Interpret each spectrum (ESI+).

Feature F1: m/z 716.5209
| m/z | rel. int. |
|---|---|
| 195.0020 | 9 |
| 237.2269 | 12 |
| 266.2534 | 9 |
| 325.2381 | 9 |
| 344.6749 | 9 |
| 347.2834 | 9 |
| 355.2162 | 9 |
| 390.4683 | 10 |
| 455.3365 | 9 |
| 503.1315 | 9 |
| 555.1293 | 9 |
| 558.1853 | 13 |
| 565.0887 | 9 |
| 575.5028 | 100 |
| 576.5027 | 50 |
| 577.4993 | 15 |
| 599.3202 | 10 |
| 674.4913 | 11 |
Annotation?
Assigned ions: 575.5028 C37H67O4+, 325.2381 C19H33O4+. [M+H]+ of PE 34:2, C39H74NO8P (rule-based lipid annotation). Retention 6.6 min.

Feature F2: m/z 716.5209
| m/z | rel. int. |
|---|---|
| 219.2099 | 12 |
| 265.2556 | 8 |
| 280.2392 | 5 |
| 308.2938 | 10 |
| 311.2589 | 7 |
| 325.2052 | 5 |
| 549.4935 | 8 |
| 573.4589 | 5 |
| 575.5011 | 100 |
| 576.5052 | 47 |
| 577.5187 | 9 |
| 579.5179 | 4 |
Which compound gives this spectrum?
PE 34:2, C39H74NO8P, [M+H]+; phosphatidylethanolamine by its class-specific fragments. Retention 7.1 min.

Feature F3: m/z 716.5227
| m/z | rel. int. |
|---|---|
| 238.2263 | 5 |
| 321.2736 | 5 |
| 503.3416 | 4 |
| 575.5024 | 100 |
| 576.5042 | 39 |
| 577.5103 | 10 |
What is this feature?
phosphatidylethanolamine; PE 34:2; C39H74NO8P; [M+H]+. Retention 7.1 min.

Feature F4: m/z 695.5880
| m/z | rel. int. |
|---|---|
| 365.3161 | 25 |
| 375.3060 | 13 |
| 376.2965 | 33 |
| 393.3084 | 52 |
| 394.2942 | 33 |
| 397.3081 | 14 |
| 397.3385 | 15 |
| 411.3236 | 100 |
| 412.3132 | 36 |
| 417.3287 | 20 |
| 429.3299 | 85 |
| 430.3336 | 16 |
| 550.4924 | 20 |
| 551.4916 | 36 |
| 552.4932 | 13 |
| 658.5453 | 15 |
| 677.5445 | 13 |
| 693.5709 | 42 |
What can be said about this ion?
Unassigned. Retention 7.2 min.

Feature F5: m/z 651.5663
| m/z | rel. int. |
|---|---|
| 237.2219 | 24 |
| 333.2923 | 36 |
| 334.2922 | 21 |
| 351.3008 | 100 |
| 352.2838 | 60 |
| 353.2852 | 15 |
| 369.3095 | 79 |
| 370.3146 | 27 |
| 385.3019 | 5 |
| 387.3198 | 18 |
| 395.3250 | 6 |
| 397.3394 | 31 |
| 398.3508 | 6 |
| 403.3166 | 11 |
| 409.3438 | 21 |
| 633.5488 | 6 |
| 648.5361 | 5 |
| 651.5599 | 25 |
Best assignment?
Assigned ions: 369.3095 C21H41N2O3+, 352.2838 C21H38NO3+, 351.3008 C21H39N2O2+, 237.2219 C16H29O+. Ion C39H75N2O5+, likely [M+H]+ of C39H74N2O5; structure open. Likely class: Carboxylic acids and derivatives. Estimated probability 0.95. Retention 7.3 min.
Possible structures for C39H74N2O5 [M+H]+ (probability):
  CCCCCCCCC=CCCCCCCCC(=O)OC(CCCCCCCCCCCCC)CC(=O)NC(CCCN)C(=O)O (in silico) 0.08
  CCCCCCCCC=CCCCCCCCC(=O)OC(CCCCCCCC)CCCCCCC(=O)NC(CCCN)C(=O)O 0.07
  none of these 0.85

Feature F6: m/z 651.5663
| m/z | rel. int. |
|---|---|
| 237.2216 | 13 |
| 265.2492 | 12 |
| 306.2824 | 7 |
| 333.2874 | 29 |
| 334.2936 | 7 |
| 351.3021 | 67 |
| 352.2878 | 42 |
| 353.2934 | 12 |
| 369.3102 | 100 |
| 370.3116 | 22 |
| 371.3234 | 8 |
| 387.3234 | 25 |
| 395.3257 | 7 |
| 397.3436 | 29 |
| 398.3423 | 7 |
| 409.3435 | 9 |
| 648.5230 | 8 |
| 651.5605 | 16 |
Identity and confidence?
Main product ions: 409.3435 C24H45N2O3+, 397.3436 C23H45N2O3+, 395.3257 C23H43N2O3+, 369.3102 C21H41N2O3+, 237.2216 C16H29O+. Ion C39H75N2O5+, likely [M+H]+ of C39H74N2O5; structure open. Likely class: Carboxylic acids and derivatives. Estimated probability 0.96. Retention 7.3 min.
Possible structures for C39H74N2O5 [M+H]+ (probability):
  CCCCCCCCC=CCCCCCCCC(=O)OC(CCCCCCCCCCCCC)CC(=O)NC(CCCN)C(=O)O (in silico) 0.08
  CCCCCCCCC=CCCCCCCCC(=O)OC(CCCCCCCC)CCCCCCC(=O)NC(CCCN)C(=O)O 0.07
  none of these 0.85

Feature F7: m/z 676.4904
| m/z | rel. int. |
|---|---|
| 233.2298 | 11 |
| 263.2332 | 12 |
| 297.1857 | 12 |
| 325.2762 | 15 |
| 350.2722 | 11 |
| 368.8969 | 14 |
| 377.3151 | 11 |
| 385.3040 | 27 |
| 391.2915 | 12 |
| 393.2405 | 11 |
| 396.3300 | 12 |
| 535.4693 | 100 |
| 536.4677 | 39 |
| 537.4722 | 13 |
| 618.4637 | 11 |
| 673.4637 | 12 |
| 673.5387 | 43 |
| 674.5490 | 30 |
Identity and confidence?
Peaks explained: 536.4677 C33H62NO4+, 535.4693 C34H63O4+, 393.2405 C19H38O6P+, 297.1857 C20H25O2+. [M+H]+ of PE 31:1, C36H70NO8P (rule-based lipid annotation). Retention 7.3 min.

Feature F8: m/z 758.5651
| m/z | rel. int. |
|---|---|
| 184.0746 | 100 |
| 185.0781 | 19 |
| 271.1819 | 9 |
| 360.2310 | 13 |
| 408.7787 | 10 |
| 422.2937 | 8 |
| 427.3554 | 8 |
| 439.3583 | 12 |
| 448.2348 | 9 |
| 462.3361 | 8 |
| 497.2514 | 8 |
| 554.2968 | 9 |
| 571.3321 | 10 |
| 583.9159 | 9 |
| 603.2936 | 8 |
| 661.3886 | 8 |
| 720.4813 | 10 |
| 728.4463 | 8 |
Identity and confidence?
Lipid: PC 34:2 (C42H80NO8P, [M+H]+). Retention 7.3 min.

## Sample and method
MS platform: maXis
Sample metadata: method: C18 reversed phase, ESI, maXis Q-TOF; run type: blank
Title: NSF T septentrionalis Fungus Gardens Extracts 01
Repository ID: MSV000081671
